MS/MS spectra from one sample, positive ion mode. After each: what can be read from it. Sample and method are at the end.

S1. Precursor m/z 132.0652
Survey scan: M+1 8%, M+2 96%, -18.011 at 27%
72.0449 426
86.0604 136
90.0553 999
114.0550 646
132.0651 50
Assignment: Likely formula C5H9NO3 ([M+H]+, ion C5H10NO3+). (p = 1.00). It comes off at 3.6 min. Energy setting: 35.
Peak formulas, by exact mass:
m/z 72.0449 C3H6NO+ (C2H4O2 lost)
m/z 86.0604 C4H8NO+ (CH2O2 lost)
m/z 90.0553 C3H8NO2+ (C2H2O lost)
m/z 114.0550 C5H8NO2+ (H2O lost)
m/z 132.0651 precursor
Ranked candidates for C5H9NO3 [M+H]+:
N-Acetyl-beta-alanine, CC(=O)NCCC(=O)O, p=0.43
N-acetylalanine, CC(=O)NC(C)C(=O)O, p=0.14
something else, p=0.43

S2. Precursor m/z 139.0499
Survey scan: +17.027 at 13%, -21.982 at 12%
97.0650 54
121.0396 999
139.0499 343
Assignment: Likely formula C6H6N2O2 ([M+H]+, ion C6H7N2O2+). (p = 0.98). It comes off at 3.1 min. Energy setting: 35.
Peak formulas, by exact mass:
m/z 121.0396 C6H5N2O+ (H2O lost)
m/z 139.0499 precursor
Ranked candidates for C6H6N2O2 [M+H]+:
Urocanic acid, O=C(O)C=Cc1cnc[nH]1, p=0.49
2-aminonicotinic acid, Nc1ncccc1C(=O)O, p=0.08
something else, p=0.43

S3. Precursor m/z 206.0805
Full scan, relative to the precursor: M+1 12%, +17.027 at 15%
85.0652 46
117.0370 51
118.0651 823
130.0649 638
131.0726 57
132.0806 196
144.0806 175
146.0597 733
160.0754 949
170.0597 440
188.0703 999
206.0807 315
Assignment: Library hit: Indolelactic acid; C11H11NO3; [M+H]+; O=C(O)C(O)Cc1c[nH]c2ccccc12. It comes off at 3.0 min. Energy setting: 35.
Peak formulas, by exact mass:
m/z 118.0651 C8H8N+ (C3H4O3 lost)
m/z 130.0649 C9H8N+ indolylmethyl (quinolinium)
m/z 132.0806 C9H10N+ (C2H2O3 lost)
m/z 144.0806 C10H10N+ (CH2O3 lost)
m/z 146.0597 C9H8NO+ (C2H4O2 lost)
m/z 160.0754 C10H10NO+ (CH2O2 lost)
m/z 170.0597 C11H8NO+ (2 H2O lost)
m/z 188.0703 C11H10NO2+ (H2O lost)
m/z 206.0807 precursor

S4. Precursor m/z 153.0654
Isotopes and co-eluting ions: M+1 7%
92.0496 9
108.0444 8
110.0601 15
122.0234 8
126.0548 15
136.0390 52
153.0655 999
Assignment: Best structure, with high confidence: N1-Methyl-2-pyridone-5-carboxamide, Cn1cc(C(N)=O)ccc1=O (C7H8N2O2, [M+H]+). (p = 0.95). It comes off at 2.9 min. Energy setting: 35.
Peak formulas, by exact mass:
m/z 92.0496 C6H6N+ (CH3NO2 lost)
m/z 108.0444 C6H6NO+ (CH3NO lost)
m/z 110.0601 C6H8NO+ (HNCO lost)
m/z 122.0234 C6H4NO2+ (CH5N lost)
m/z 126.0548 C6H8NO2+ (HCN lost)
m/z 136.0390 C7H6NO2+ (NH3 lost)
m/z 153.0655 precursor
Ranked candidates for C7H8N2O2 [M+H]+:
N1-Methyl-2-pyridone-5-carboxamide, Cn1cc(C(N)=O)ccc1=O, p=0.95
something else, p=0.05

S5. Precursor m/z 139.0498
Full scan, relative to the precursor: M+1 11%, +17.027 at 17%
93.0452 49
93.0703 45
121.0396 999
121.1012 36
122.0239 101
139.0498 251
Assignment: Likely formula C6H6N2O2 ([M+H]+, ion C6H7N2O2+). (p = 0.96). It comes off at 2.8 min. Energy setting: 35.
Peak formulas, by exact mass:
m/z 93.0452 C5H5N2+ (CH2O2 lost)
m/z 121.0396 C6H5N2O+ (H2O lost)
m/z 122.0239 C6H4NO2+ (NH3 lost)
m/z 139.0498 precursor
Ranked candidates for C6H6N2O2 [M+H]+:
Urocanic acid, O=C(O)C=Cc1cnc[nH]1, p=0.49
2-aminonicotinic acid, Nc1ncccc1C(=O)O, p=0.08
something else, p=0.43

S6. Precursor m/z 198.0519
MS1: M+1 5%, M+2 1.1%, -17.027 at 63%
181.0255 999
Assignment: Composition C5H13NO5P+; not identified further. (p = 0.98). It comes off at 2.6 min. Energy setting: 35.
Peak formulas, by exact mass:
m/z 181.0255 C5H10O5P+ (NH3 lost)
Ranked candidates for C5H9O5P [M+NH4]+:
O=P12OCC(CO)(CO1)CO2, p=0.27
something else, p=0.73

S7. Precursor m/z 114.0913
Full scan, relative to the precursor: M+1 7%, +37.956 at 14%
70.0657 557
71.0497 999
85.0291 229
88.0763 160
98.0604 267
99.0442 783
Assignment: Composition C6H12NO+; not identified further. (p = 0.96). It comes off at 2.8 min. Energy setting: 35.
Peak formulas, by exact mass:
m/z 70.0657 C4H8N+ (C2H4O lost)
m/z 71.0497 C4H7O+ (C2H5N lost)
m/z 88.0763 C4H10NO+ (C2H2 lost)
m/z 98.0604 C5H8NO+ (CH4 lost)

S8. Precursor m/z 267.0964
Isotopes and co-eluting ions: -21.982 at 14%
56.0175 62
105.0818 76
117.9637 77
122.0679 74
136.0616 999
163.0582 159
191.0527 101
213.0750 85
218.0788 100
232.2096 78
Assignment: No confident match or formula. It comes off at 3.5 min. Energy setting: 35.

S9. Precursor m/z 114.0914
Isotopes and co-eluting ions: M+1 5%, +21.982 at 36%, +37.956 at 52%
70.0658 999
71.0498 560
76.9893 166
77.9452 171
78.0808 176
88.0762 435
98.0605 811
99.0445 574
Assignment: Composition C6H12NO+; not identified further. (p = 0.96). It comes off at 3.2 min. Energy setting: 35.
Peak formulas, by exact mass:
m/z 70.0658 C4H8N+ (C2H4O lost)
m/z 71.0498 C4H7O+ (C2H5N lost)
m/z 88.0762 C4H10NO+ (C2H2 lost)
m/z 98.0605 C5H8NO+ (CH4 lost)

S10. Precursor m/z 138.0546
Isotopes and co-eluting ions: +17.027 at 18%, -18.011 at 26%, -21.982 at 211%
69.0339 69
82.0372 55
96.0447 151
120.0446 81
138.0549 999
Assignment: Composition C7H8NO2+; not identified further. (p = 0.98). It comes off at 3.7 min. Energy setting: 35.
Peak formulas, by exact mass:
m/z 69.0339 C4H5O+ (C3H3NO lost)
m/z 96.0447 C5H6NO+ (C2H2O lost)
m/z 120.0446 C7H6NO+ (H2O lost)
m/z 138.0549 precursor

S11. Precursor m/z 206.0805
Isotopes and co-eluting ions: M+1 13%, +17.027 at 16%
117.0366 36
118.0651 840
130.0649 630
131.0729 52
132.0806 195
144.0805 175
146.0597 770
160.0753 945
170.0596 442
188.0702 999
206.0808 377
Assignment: C11H11NO3, seen as [M+H]+. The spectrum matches Indolelactic acid, O=C(O)C(O)Cc1c[nH]c2ccccc12 (MSI level 2). It comes off at 3.4 min. Energy setting: 35.
Peak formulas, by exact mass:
m/z 118.0651 C8H8N+ (C3H4O3 lost)
m/z 130.0649 C9H8N+ indolylmethyl (quinolinium)
m/z 132.0806 C9H10N+ (C2H2O3 lost)
m/z 144.0805 C10H10N+ (CH2O3 lost)
m/z 146.0597 C9H8NO+ (C2H4O2 lost)
m/z 160.0753 C10H10NO+ (CH2O2 lost)
m/z 170.0596 C11H8NO+ (2 H2O lost)
m/z 188.0702 C11H10NO2+ (H2O lost)
m/z 206.0808 precursor

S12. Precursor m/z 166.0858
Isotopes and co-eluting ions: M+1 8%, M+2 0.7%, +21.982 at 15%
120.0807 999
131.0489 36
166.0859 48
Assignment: [M+H]+, C9H11NO2, NC(Cc1ccccc1)C(=O)O, Phenylalanine [level 2] No standard was run, so an isomer is possible. It comes off at 3.4 min. Energy setting: 35.
Peak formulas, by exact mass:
m/z 120.0807 C8H10N+ (CH2O2 lost)
m/z 131.0489 C9H7O+ (H2O + NH3 lost)
m/z 166.0859 precursor

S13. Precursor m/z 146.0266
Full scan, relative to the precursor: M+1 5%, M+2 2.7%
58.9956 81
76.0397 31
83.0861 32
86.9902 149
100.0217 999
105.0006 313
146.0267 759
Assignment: Composition C5H8NO2S+; not identified further. (p = 1.00). It comes off at 2.7 min. Energy setting: 35.
Peak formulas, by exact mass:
m/z 58.9956 C2H3S+ (C3H5NO2 lost)
m/z 86.9902 C3H3OS+ (C2H5NO lost)
m/z 100.0217 C4H6NS+ (CH2O2 lost)
m/z 105.0006 C3H5O2S+ (C2H3N lost)
m/z 146.0267 precursor

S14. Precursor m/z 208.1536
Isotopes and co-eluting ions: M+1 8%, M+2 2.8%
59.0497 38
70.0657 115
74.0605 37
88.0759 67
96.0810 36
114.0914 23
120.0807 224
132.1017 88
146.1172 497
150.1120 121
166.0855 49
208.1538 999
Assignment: Composition C9H22NO4+; not identified further. (p = 1.00). It comes off at 2.7 min. Energy setting: 35.
Peak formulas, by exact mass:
m/z 59.0497 C3H7O+ (C6H15NO3 lost)
m/z 70.0657 C4H8N+ (C5H14O4 lost)
m/z 74.0605 C3H8NO+ (C6H14O3 lost)
m/z 88.0759 C4H10NO+ (C5H12O3 lost)
m/z 96.0810 C6H10N+ (C3H12O4 lost)
m/z 114.0914 C6H12NO+ (C3H10O3 lost)
m/z 120.0807 C8H10N+ (CH12O4 lost)
m/z 132.1017 C6H14NO2+ (C3H8O2 lost)
m/z 146.1172 C7H16NO2+ (C2H6O2 lost)
m/z 150.1120 C6H16NO3+ (C3H6O lost)
m/z 208.1538 precursor
Ranked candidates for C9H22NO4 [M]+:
tris(2-hydroxyethyl)-(2-hydroxypropyl)azanium, CC(O)C[N+](CCO)(CCO)CCO, p=0.19
something else, p=0.81

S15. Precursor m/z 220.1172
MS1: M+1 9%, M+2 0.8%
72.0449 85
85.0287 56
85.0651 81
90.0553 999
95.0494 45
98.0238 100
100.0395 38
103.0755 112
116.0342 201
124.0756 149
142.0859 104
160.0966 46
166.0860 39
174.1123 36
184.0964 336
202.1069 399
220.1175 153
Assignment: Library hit: pantothenic acid; C9H17NO5; [M+H]+; CC(C)(CO)C(O)C(=O)NCCC(=O)O. Regioisomers cannot be ruled out by MS2. It comes off at 3.4 min. Energy setting: 35.
Peak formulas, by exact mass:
m/z 72.0449 C3H6NO+ (C6H12O4 lost)
m/z 85.0651 C5H9O+ (C4H9NO4 lost)
m/z 90.0553 C3H8NO2+ (C6H10O3 lost)
m/z 95.0494 C6H7O+ (C3H11NO4 lost)
m/z 98.0238 C4H4NO2+ (C5H14O3 lost)
m/z 100.0395 C4H6NO2+ (C5H12O3 lost)
m/z 103.0755 C5H11O2+ (C4H7NO3 lost)
m/z 116.0342 C4H6NO3+ (C5H12O2 lost)
m/z 124.0756 C7H10NO+ (C2H8O4 lost)
m/z 142.0859 C7H12NO2+ (C2H6O3 lost)
m/z 160.0966 C7H14NO3+ (C2H4O2 lost)
m/z 166.0860 C9H12NO2+ (3 H2O lost)
m/z 174.1123 C8H16NO3+ (CH2O2 lost)
m/z 184.0964 C9H14NO3+ (2 H2O lost)
m/z 202.1069 C9H16NO4+ (H2O lost)
m/z 220.1175 precursor

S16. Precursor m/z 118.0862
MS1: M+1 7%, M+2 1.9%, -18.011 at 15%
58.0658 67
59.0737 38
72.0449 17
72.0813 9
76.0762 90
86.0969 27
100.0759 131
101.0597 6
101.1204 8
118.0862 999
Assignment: Composition C5H12NO2+; not identified further. Class: Carboxylic acids and derivatives. (p = 1.00). It comes off at 2.8 min. Energy setting: 35.
Peak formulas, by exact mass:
m/z 58.0658 C3H8N+ (C2H4O2 lost)
m/z 72.0449 C3H6NO+ (C2H6O lost)
m/z 72.0813 C4H10N+ (CH2O2 lost)
m/z 76.0762 C3H10NO+ (C2H2O lost)
m/z 100.0759 C5H10NO+ (H2O lost)
m/z 101.0597 C5H9O2+ (NH3 lost)
m/z 118.0862 precursor

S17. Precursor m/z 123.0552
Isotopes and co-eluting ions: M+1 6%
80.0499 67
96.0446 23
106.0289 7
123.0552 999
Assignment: Best structure, with high confidence: Nicotinamide, NC(=O)c1cccnc1 (C6H6N2O, [M+H]+). (p = 0.91). It comes off at 3.1 min. Energy setting: 35.
Peak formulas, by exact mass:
m/z 80.0499 C5H6N+ (HNCO lost)
m/z 96.0446 C5H6NO+ (HCN lost)
m/z 106.0289 C6H4NO+ (NH3 lost)
m/z 123.0552 precursor
Ranked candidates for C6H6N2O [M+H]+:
Nicotinamide, NC(=O)c1cccnc1, p=0.91
something else, p=0.09

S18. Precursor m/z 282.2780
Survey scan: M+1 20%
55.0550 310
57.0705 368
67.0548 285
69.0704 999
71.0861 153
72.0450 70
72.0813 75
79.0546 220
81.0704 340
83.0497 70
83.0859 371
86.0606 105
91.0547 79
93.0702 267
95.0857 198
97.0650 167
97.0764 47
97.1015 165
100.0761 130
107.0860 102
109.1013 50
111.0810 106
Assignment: Composition C18H36NO+; not identified further. (p = 1.00). It comes off at 3.0 min. Energy setting: 70.
Peak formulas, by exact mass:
m/z 55.0550 C4H7+
m/z 57.0705 C4H9+
m/z 67.0548 C5H7+
m/z 69.0704 C5H9+
m/z 71.0861 C5H11+
m/z 72.0450 C3H6NO+
m/z 72.0813 C4H10N+
m/z 79.0546 C6H7+
m/z 81.0704 C6H9+
m/z 83.0497 C5H7O+ (C13H29N lost)
m/z 83.0859 C6H11+ (C12H25NO lost)
m/z 86.0606 C4H8NO+ (C14H28 lost)
m/z 91.0547 C7H7+ (C11H29NO lost)
m/z 93.0702 C7H9+ (C11H27NO lost)
m/z 95.0857 C7H11+ (C11H25NO lost)
m/z 97.0650 C6H9O+ (C12H27N lost)
m/z 97.1015 C7H13+ (C11H23NO lost)
m/z 100.0761 C5H10NO+ (C13H26 lost)
m/z 107.0860 C8H11+ (C10H25NO lost)
m/z 109.1013 C8H13+ (C10H23NO lost)
m/z 111.0810 C7H11O+ (C11H25N lost)

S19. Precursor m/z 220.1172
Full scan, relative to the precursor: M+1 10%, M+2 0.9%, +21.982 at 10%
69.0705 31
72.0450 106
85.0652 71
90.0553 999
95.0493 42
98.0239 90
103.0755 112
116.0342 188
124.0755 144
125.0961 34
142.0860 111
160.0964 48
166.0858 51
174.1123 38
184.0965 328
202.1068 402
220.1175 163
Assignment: C9H17NO5, seen as [M+H]+. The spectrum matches pantothenic acid, CC(C)(CO)C(O)C(=O)NCCC(=O)O (MSI level 2). Stereochemistry is not determined. It comes off at 3.1 min. Energy setting: 35.
Peak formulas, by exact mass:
m/z 69.0705 C5H9+ (C4H9NO5 lost)
m/z 72.0450 C3H6NO+ (C6H12O4 lost)
m/z 85.0652 C5H9O+ (C4H9NO4 lost)
m/z 90.0553 C3H8NO2+ (C6H10O3 lost)
m/z 95.0493 C6H7O+ (C3H11NO4 lost)
m/z 98.0239 C4H4NO2+ (C5H14O3 lost)
m/z 103.0755 C5H11O2+ (C4H7NO3 lost)
m/z 116.0342 C4H6NO3+ (C5H12O2 lost)
m/z 124.0755 C7H10NO+ (C2H8O4 lost)
m/z 142.0860 C7H12NO2+ (C2H6O3 lost)
m/z 160.0964 C7H14NO3+ (C2H4O2 lost)
m/z 166.0858 C9H12NO2+ (3 H2O lost)
m/z 174.1123 C8H16NO3+ (CH2O2 lost)
m/z 184.0965 C9H14NO3+ (2 H2O lost)
m/z 202.1068 C9H16NO4+ (H2O lost)
m/z 220.1175 precursor

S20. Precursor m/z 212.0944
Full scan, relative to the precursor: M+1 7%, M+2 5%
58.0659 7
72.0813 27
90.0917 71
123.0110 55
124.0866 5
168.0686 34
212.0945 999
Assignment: Composition C7H18NO4S+; not identified further. Class: Organic sulfonic acids and derivatives. (p = 1.00). It comes off at 2.8 min. Energy setting: 35.
Peak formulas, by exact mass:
m/z 58.0659 C3H8N+ (C4H10O4S lost)
m/z 72.0813 C4H10N+ (C3H8O4S lost)
m/z 90.0917 C4H12NO+ (C3H6O3S lost)
m/z 123.0110 C3H7O3S+ (C4H11NO lost)
m/z 168.0686 C5H14NO3S+ (C2H4O lost)
m/z 212.0945 precursor

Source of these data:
Species: Mus musculus
MS platform: Thermo Q Exactive Orbitrap
Material: maternal serum
Genotype: wild type dam
Time: embryonic day 15
Health: normal pregnancy (euglycemic)
Treatment: 13C-glucose infusion of dam for 3 hours
Dataset: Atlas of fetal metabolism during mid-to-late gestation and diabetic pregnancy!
